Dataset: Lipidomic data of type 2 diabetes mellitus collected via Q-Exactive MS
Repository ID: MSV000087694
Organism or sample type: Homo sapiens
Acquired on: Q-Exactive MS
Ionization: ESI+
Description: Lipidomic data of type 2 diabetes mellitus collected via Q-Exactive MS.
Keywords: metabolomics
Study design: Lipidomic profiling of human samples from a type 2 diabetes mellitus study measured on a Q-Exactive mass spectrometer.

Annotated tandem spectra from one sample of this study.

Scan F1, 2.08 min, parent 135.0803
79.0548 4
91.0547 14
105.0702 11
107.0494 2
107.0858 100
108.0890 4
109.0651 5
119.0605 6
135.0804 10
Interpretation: Composition C9H11O+; not identified further. Likely class: Benzene and substituted derivatives.
Assigned peaks: m/z 91.0547 C7H7+ | m/z 105.0702 C8H9+ | m/z 107.0858 C8H11+ | m/z 109.0651 C7H9O+ | m/z 135.0804 C9H11O+ precursor

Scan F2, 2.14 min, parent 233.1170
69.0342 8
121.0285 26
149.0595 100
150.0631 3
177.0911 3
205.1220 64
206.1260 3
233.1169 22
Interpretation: Composition C14H17O3+; not identified further. Likely class: Organooxygen compounds.
Assigned peaks: m/z 69.0342 C4H5O+ | m/z 121.0285 C7H5O2+ | m/z 149.0595 C9H9O2+ | m/z 205.1220 C13H17O2+ | m/z 233.1169 C14H17O3+ precursor

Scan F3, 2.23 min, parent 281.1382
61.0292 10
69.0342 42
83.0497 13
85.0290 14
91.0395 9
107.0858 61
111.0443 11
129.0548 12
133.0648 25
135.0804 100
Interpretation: Composition C15H21O5+; not identified further.
Assigned peaks: m/z 61.0292 C2H5O2+ | m/z 69.0342 C4H5O+ | m/z 83.0497 C5H7O+ | m/z 85.0290 C4H5O2+ | m/z 91.0395 C3H7O3+ | m/z 107.0858 C8H11+ | m/z 111.0443 C6H7O2+ | m/z 129.0548 C6H9O3+ | m/z 133.0648 C9H9O+ | m/z 135.0804 C9H11O+

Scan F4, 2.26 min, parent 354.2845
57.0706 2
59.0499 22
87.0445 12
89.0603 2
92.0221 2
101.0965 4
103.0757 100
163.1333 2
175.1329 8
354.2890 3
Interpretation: Ion C17H40NO6+, likely [M+NH4]+ of C17H36O6; structure open. Likely class: Organooxygen compounds.
Possible structures for C17H36O6 [M+NH4]+ (probability): CCCCOCCOCCOCOCCOCCOCCCC (0.42) | not listed (0.58)
Assigned peaks: m/z 59.0499 C3H7O+ | m/z 87.0445 C4H7O2+ | m/z 103.0757 C5H11O2+ | m/z 175.1329 C9H19O3+ | m/z 354.2890 C17H40NO6+ precursor

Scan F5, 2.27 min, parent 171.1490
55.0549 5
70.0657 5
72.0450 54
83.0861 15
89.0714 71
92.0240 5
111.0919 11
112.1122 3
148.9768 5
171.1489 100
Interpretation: Ion C9H19N2O+, likely [M+H]+ of C9H18N2O; structure open.
Possible structures for C9H18N2O [M+H]+ (probability): 3-Cyclohexyl-1,1-dimethylurea, CN(C)C(=O)NC1CCCCC1 (0.28) | not listed (0.72)
Assigned peaks: m/z 55.0549 C4H7+ | m/z 70.0657 C4H8N+ | m/z 72.0450 C3H6NO+ | m/z 83.0861 C6H11+ | m/z 89.0714 C3H9N2O+ | m/z 111.0919 C6H11N2+ | m/z 112.1122 C7H14N+ | m/z 171.1489 C9H19N2O+ precursor

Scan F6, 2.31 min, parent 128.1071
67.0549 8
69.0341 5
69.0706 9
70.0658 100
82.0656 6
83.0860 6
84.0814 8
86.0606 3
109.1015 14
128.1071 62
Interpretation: Composition C7H14NO+; not identified further.
Assigned peaks: m/z 67.0549 C5H7+ | m/z 69.0341 C4H5O+ | m/z 69.0706 C5H9+ | m/z 70.0658 C4H8N+ | m/z 82.0656 C5H8N+ | m/z 83.0860 C6H11+ | m/z 84.0814 C5H10N+ | m/z 128.1071 C7H14NO+ precursor

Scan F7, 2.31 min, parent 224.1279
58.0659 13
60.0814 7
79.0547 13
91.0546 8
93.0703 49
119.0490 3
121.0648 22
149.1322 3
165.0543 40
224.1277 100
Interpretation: Composition C12H18NO3+; not identified further.
Possible structures for C12H18NO3 [M]+ (probability): tyrosine betaine, C[N+](C)(C)C(Cc1ccc(O)cc1)C(=O)O (0.10) | C[N+](C)(C)CC(OC(=O)O)c1ccccc1 (in silico) (0.05) | not listed (0.85)
Assigned peaks: m/z 58.0659 C3H8N+ | m/z 60.0814 C3H10N+ | m/z 79.0547 C6H7+ | m/z 91.0546 C7H7+ | m/z 93.0703 C7H9+ | m/z 119.0490 C8H7O+ | m/z 121.0648 C8H9O+ | m/z 149.1322 C11H17+ | m/z 165.0543 C9H9O3+ | m/z 224.1277 C12H18NO3+ precursor

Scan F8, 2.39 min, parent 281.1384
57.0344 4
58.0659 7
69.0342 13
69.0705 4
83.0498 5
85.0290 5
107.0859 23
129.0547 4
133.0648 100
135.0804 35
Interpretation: Composition C15H21O5+; not identified further.
Assigned peaks: m/z 57.0344 C3H5O+ | m/z 69.0342 C4H5O+ | m/z 69.0705 C5H9+ | m/z 83.0498 C5H7O+ | m/z 85.0290 C4H5O2+ | m/z 107.0859 C8H11+ | m/z 129.0547 C6H9O3+ | m/z 133.0648 C9H9O+ | m/z 135.0804 C9H11O+

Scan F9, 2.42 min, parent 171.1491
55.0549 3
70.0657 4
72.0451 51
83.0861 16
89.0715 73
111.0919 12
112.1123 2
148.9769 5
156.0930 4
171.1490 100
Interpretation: Ion C9H19N2O+, likely [M+H]+ of C9H18N2O; structure open.
Possible structures for C9H18N2O [M+H]+ (probability): 3-Cyclohexyl-1,1-dimethylurea, CN(C)C(=O)NC1CCCCC1 (0.28) | not listed (0.72)
Assigned peaks: m/z 55.0549 C4H7+ | m/z 70.0657 C4H8N+ | m/z 72.0451 C3H6NO+ | m/z 83.0861 C6H11+ | m/z 89.0715 C3H9N2O+ | m/z 111.0919 C6H11N2+ | m/z 171.1490 C9H19N2O+ precursor

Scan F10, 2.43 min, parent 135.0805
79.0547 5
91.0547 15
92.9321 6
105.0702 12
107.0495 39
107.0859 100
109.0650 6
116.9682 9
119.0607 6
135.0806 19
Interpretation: Composition C9H11O+; not identified further.
Assigned peaks: m/z 79.0547 C6H7+ | m/z 91.0547 C7H7+ | m/z 105.0702 C8H9+ | m/z 107.0495 C7H7O+ | m/z 107.0859 C8H11+ | m/z 109.0650 C7H9O+ | m/z 135.0806 C9H11O+ precursor

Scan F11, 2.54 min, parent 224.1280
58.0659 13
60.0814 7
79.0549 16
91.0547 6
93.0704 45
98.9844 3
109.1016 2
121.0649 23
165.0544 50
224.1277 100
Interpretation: Composition C12H18NO3+; not identified further.
Possible structures for C12H18NO3 [M]+ (probability): tyrosine betaine, C[N+](C)(C)C(Cc1ccc(O)cc1)C(=O)O (0.10) | C[N+](C)(C)CC(OC(=O)O)c1ccccc1 (in silico) (0.05) | not listed (0.85)
Assigned peaks: m/z 58.0659 C3H8N+ | m/z 60.0814 C3H10N+ | m/z 79.0549 C6H7+ | m/z 91.0547 C7H7+ | m/z 93.0704 C7H9+ | m/z 109.1016 C8H13+ | m/z 121.0649 C8H9O+ | m/z 165.0544 C9H9O3+ | m/z 224.1277 C12H18NO3+ precursor

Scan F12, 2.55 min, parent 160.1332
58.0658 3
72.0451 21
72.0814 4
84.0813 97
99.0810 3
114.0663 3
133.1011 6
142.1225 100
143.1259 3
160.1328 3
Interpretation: Composition C8H18NO2+; not identified further.
Assigned peaks: m/z 72.0451 C3H6NO+ | m/z 84.0813 C5H10N+ | m/z 142.1225 C8H16NO+ | m/z 160.1328 C8H18NO2+ precursor

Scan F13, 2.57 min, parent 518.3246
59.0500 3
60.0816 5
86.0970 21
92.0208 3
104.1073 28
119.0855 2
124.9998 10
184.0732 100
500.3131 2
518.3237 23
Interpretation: Level 3: LPC 18:3 | C26H48NO7P | [M+H]+.
Assigned peaks: m/z 60.0816 C3H10N+ | m/z 86.0970 C5H12N+ | m/z 104.1073 C5H14NO+ | m/z 124.9998 C2H6O4P+ | m/z 184.0732 C5H15NO4P+ | m/z 518.3237 C26H49NO7P+ precursor

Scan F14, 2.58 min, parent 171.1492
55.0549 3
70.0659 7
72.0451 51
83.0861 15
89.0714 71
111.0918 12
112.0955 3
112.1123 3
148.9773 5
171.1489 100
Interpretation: Ion C9H19N2O+, likely [M+H]+ of C9H18N2O; structure open.
Possible structures for C9H18N2O [M+H]+ (probability): 3-Cyclohexyl-1,1-dimethylurea, CN(C)C(=O)NC1CCCCC1 (0.28) | not listed (0.72)
Assigned peaks: m/z 55.0549 C4H7+ | m/z 70.0659 C4H8N+ | m/z 72.0451 C3H6NO+ | m/z 83.0861 C6H11+ | m/z 89.0714 C3H9N2O+ | m/z 111.0918 C6H11N2+ | m/z 112.1123 C7H14N+ | m/z 171.1489 C9H19N2O+ precursor

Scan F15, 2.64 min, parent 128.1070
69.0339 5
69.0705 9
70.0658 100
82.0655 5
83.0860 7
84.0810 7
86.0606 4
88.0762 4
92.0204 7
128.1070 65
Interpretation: Composition C7H14NO+; not identified further.
Assigned peaks: m/z 69.0339 C4H5O+ | m/z 69.0705 C5H9+ | m/z 70.0658 C4H8N+ | m/z 82.0655 C5H8N+ | m/z 83.0860 C6H11+ | m/z 84.0810 C5H10N+ | m/z 88.0762 C4H10NO+ | m/z 128.1070 C7H14NO+ precursor

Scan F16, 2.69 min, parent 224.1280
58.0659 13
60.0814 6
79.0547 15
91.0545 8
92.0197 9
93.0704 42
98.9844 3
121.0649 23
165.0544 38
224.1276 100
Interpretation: Composition C12H18NO3+; not identified further.
Possible structures for C12H18NO3 [M]+ (probability): tyrosine betaine, C[N+](C)(C)C(Cc1ccc(O)cc1)C(=O)O (0.10) | C[N+](C)(C)CC(OC(=O)O)c1ccccc1 (in silico) (0.05) | not listed (0.85)
Assigned peaks: m/z 58.0659 C3H8N+ | m/z 60.0814 C3H10N+ | m/z 79.0547 C6H7+ | m/z 91.0545 C7H7+ | m/z 93.0704 C7H9+ | m/z 121.0649 C8H9O+ | m/z 165.0544 C9H9O3+ | m/z 224.1276 C12H18NO3+ precursor

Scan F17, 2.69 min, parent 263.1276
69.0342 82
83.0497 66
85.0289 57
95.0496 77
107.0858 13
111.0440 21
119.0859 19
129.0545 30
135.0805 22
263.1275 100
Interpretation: Composition C15H19O4+; not identified further.
Assigned peaks: m/z 69.0342 C4H5O+ | m/z 83.0497 C5H7O+ | m/z 85.0289 C4H5O2+ | m/z 95.0496 C6H7O+ | m/z 107.0858 C8H11+ | m/z 111.0440 C6H7O2+ | m/z 119.0859 C9H11+ | m/z 129.0545 C6H9O3+ | m/z 135.0805 C9H11O+ | m/z 263.1275 C15H19O4+ precursor

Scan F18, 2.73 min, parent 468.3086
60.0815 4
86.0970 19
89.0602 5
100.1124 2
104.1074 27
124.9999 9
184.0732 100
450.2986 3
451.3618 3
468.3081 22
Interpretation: [M+H]+ of LPC 14:0, C22H46NO7P (rule-based lipid annotation).
Assigned peaks: m/z 60.0815 C3H10N+ | m/z 86.0970 C5H12N+ | m/z 89.0602 C4H9O2+ | m/z 104.1074 C5H14NO+ | m/z 124.9999 C2H6O4P+ | m/z 184.0732 C5H15NO4P+ | m/z 468.3081 C22H47NO7P+ precursor

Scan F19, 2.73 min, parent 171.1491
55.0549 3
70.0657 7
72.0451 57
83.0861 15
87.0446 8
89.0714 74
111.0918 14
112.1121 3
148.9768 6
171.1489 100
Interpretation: Ion C9H19N2O+, likely [M+H]+ of C9H18N2O; structure open.
Possible structures for C9H18N2O [M+H]+ (probability): 3-Cyclohexyl-1,1-dimethylurea, CN(C)C(=O)NC1CCCCC1 (0.28) | not listed (0.72)
Assigned peaks: m/z 55.0549 C4H7+ | m/z 70.0657 C4H8N+ | m/z 72.0451 C3H6NO+ | m/z 83.0861 C6H11+ | m/z 89.0714 C3H9N2O+ | m/z 111.0918 C6H11N2+ | m/z 112.1121 C7H14N+ | m/z 171.1489 C9H19N2O+ precursor

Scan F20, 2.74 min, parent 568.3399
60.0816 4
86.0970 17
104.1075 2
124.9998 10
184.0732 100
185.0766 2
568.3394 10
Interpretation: lysophosphatidylcholine; LPC 22:6; C30H50NO7P; [M+H]+.
Assigned peaks: m/z 60.0816 C3H10N+ | m/z 86.0970 C5H12N+ | m/z 124.9998 C2H6O4P+ | m/z 184.0732 C5H15NO4P+ | m/z 568.3394 C30H51NO7P+ precursor

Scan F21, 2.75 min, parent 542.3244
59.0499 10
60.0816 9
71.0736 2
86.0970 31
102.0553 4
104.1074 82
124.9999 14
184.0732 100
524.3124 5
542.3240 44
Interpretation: [M+H]+ of LPC 20:5, C28H48NO7P (rule-based lipid annotation).
Assigned peaks: m/z 59.0499 C3H7O+ | m/z 60.0816 C3H10N+ | m/z 86.0970 C5H12N+ | m/z 104.1074 C5H14NO+ | m/z 124.9999 C2H6O4P+ | m/z 184.0732 C5H15NO4P+ | m/z 542.3240 C28H49NO7P+ precursor

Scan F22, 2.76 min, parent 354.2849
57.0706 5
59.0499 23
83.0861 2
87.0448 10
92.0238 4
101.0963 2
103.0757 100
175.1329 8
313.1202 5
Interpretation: Ion C17H40NO6+, likely [M+NH4]+ of C17H36O6; structure open. Likely class: Organooxygen compounds.
Possible structures for C17H36O6 [M+NH4]+ (probability): CCCCOCCOCCOCOCCOCCOCCCC (0.42) | not listed (0.58)
Assigned peaks: m/z 57.0706 C4H9+ | m/z 59.0499 C3H7O+ | m/z 87.0448 C4H7O2+ | m/z 103.0757 C5H11O2+ | m/z 175.1329 C9H19O3+

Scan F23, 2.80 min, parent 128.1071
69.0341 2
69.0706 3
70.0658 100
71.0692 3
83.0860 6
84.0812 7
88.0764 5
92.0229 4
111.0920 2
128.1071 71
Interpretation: Composition C7H14NO+; not identified further.
Assigned peaks: m/z 70.0658 C4H8N+ | m/z 83.0860 C6H11+ | m/z 84.0812 C5H10N+ | m/z 88.0764 C4H10NO+ | m/z 128.1071 C7H14NO+ precursor

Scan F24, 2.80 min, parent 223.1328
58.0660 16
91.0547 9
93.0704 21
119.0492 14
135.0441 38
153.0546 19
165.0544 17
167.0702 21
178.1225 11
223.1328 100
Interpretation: Ion C13H19O3+, likely [M+H]+ of C13H18O3; structure open.
Assigned peaks: m/z 91.0547 C7H7+ | m/z 93.0704 C7H9+ | m/z 119.0492 C8H7O+ | m/z 135.0441 C8H7O2+ | m/z 153.0546 C8H9O3+ | m/z 165.0544 C9H9O3+ | m/z 167.0702 C9H11O3+ | m/z 223.1328 C13H19O3+ precursor

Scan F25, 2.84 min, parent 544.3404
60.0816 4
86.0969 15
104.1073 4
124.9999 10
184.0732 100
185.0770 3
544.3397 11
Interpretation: [M+H]+ of LPC 20:4, C28H50NO7P (rule-based lipid annotation).
Assigned peaks: m/z 86.0969 C5H12N+ | m/z 124.9999 C2H6O4P+ | m/z 184.0732 C5H15NO4P+ | m/z 544.3397 C28H51NO7P+ precursor

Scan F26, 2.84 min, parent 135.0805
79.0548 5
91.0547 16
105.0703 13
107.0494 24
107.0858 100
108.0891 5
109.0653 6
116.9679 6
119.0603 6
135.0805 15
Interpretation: Composition C9H11O+; not identified further. Likely class: Benzene and substituted derivatives. Possibly formed in the source.
Assigned peaks: m/z 79.0548 C6H7+ | m/z 91.0547 C7H7+ | m/z 105.0703 C8H9+ | m/z 107.0494 C7H7O+ | m/z 107.0858 C8H11+ | m/z 109.0653 C7H9O+ | m/z 135.0805 C9H11O+ precursor

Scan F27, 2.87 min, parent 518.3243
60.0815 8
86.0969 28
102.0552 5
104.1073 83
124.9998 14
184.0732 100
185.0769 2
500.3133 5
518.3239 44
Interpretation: lysophosphatidylcholine; LPC 18:3; C26H48NO7P; [M+H]+. Double-bond position and branching are not determined.
Assigned peaks: m/z 60.0815 C3H10N+ | m/z 86.0969 C5H12N+ | m/z 102.0552 C4H8NO2+ | m/z 104.1073 C5H14NO+ | m/z 124.9998 C2H6O4P+ | m/z 184.0732 C5H15NO4P+ | m/z 518.3239 C26H49NO7P+ precursor

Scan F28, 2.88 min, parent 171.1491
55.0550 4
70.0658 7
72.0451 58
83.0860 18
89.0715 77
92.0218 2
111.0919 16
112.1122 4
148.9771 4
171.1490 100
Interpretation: Ion C9H19N2O+, likely [M+H]+ of C9H18N2O; structure open.
Possible structures for C9H18N2O [M+H]+ (probability): 3-Cyclohexyl-1,1-dimethylurea, CN(C)C(=O)NC1CCCCC1 (0.28) | not listed (0.72)
Assigned peaks: m/z 55.0550 C4H7+ | m/z 70.0658 C4H8N+ | m/z 72.0451 C3H6NO+ | m/z 83.0860 C6H11+ | m/z 89.0715 C3H9N2O+ | m/z 111.0919 C6H11N2+ | m/z 112.1122 C7H14N+ | m/z 171.1490 C9H19N2O+ precursor

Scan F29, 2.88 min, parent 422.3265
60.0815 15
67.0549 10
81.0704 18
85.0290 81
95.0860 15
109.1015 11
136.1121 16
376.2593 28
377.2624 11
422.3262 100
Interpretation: Composition C25H44NO4+; not identified further. Likely class: Fatty Acyls.
Assigned peaks: m/z 60.0815 C3H10N+ | m/z 67.0549 C5H7+ | m/z 81.0704 C6H9+ | m/z 85.0290 C4H5O2+ | m/z 95.0860 C7H11+ | m/z 109.1015 C8H13+ | m/z 136.1121 C9H14N+ | m/z 422.3262 C25H44NO4+ precursor

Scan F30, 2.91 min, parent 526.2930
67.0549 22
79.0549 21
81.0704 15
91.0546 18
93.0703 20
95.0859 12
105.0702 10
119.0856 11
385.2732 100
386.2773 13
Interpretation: lysophosphatidylethanolamine; LPE 22:6; C27H44NO7P; [M+H]+.
Assigned peaks: m/z 67.0549 C5H7+ | m/z 79.0549 C6H7+ | m/z 81.0704 C6H9+ | m/z 91.0546 C7H7+ | m/z 93.0703 C7H9+ | m/z 95.0859 C7H11+ | m/z 105.0702 C8H9+ | m/z 119.0856 C9H11+

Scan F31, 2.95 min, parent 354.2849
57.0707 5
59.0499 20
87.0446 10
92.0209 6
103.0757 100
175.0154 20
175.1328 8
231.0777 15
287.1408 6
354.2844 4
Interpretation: Ion C17H40NO6+, likely [M+NH4]+ of C17H36O6; structure open. Likely class: Organooxygen compounds.
Possible structures for C17H36O6 [M+NH4]+ (probability): CCCCOCCOCCOCOCCOCCOCCCC (0.41) | not listed (0.59)
Assigned peaks: m/z 57.0707 C4H9+ | m/z 59.0499 C3H7O+ | m/z 87.0446 C4H7O2+ | m/z 103.0757 C5H11O2+ | m/z 175.1328 C9H19O3+ | m/z 354.2844 C17H40NO6+ precursor

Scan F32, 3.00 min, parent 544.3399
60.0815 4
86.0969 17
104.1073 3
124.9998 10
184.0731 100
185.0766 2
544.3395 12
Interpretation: [M+H]+ of LPC 20:4, C28H50NO7P (rule-based lipid annotation).
Assigned peaks: m/z 86.0969 C5H12N+ | m/z 124.9998 C2H6O4P+ | m/z 184.0731 C5H15NO4P+ | m/z 544.3395 C28H51NO7P+ precursor

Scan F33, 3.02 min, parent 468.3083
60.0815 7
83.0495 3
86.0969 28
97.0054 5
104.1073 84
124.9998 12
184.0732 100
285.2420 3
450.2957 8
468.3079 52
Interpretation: Lipid: LPC 14:0 (C22H46NO7P, [M+H]+).
Assigned peaks: m/z 60.0815 C3H10N+ | m/z 86.0969 C5H12N+ | m/z 97.0054 CH6O3P+ | m/z 104.1073 C5H14NO+ | m/z 124.9998 C2H6O4P+ | m/z 184.0732 C5H15NO4P+ | m/z 468.3079 C22H47NO7P+ precursor

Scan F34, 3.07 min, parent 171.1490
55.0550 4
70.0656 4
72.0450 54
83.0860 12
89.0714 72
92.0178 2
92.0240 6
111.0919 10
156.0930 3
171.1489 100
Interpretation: Ion C9H19N2O+, likely [M+H]+ of C9H18N2O; structure open.
Possible structures for C9H18N2O [M+H]+ (probability): 3-Cyclohexyl-1,1-dimethylurea, CN(C)C(=O)NC1CCCCC1 (0.28) | not listed (0.72)
Assigned peaks: m/z 55.0550 C4H7+ | m/z 70.0656 C4H8N+ | m/z 72.0450 C3H6NO+ | m/z 83.0860 C6H11+ | m/z 89.0714 C3H9N2O+ | m/z 111.0919 C6H11N2+ | m/z 171.1489 C9H19N2O+ precursor

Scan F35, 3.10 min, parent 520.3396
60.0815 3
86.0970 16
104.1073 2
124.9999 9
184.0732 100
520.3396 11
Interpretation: Level 3: LPC 18:2 | C26H50NO7P | [M+H]+.
Assigned peaks: m/z 86.0970 C5H12N+ | m/z 124.9999 C2H6O4P+ | m/z 184.0732 C5H15NO4P+ | m/z 520.3396 C26H51NO7P+ precursor

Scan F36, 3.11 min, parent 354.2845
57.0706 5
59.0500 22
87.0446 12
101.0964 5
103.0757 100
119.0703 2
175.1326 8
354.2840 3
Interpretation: Ion C17H40NO6+, likely [M+NH4]+ of C17H36O6; structure open. Likely class: Organooxygen compounds.
Possible structures for C17H36O6 [M+NH4]+ (probability): CCCCOCCOCCOCOCCOCCOCCCC (0.42) | not listed (0.58)
Assigned peaks: m/z 57.0706 C4H9+ | m/z 59.0500 C3H7O+ | m/z 87.0446 C4H7O2+ | m/z 101.0964 C6H13O+ | m/z 103.0757 C5H11O2+ | m/z 175.1326 C9H19O3+ | m/z 354.2840 C17H40NO6+ precursor

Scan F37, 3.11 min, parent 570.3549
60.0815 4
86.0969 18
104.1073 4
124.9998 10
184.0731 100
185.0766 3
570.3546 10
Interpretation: Fragments are those of a lysophosphatidylcholine. Mass fits LPC 22:5, C30H52NO7P, as [M+H]+.
Assigned peaks: m/z 60.0815 C3H10N+ | m/z 86.0969 C5H12N+ | m/z 124.9998 C2H6O4P+ | m/z 184.0731 C5H15NO4P+ | m/z 570.3546 C30H53NO7P+ precursor

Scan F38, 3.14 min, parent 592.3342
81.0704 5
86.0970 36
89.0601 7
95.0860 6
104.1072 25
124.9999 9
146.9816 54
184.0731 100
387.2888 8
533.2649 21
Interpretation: Composition C30H52NNaO7P+; not identified further. Likely class: Glycerophospholipids.
Assigned peaks: m/z 81.0704 C6H9+ | m/z 86.0970 C5H12N+ | m/z 95.0860 C7H11+ | m/z 104.1072 C5H14NO+ | m/z 146.9816 C2H5NaO4P+ | m/z 387.2888 C23H40NaO3+ | m/z 533.2649 C27H43NaO7P+
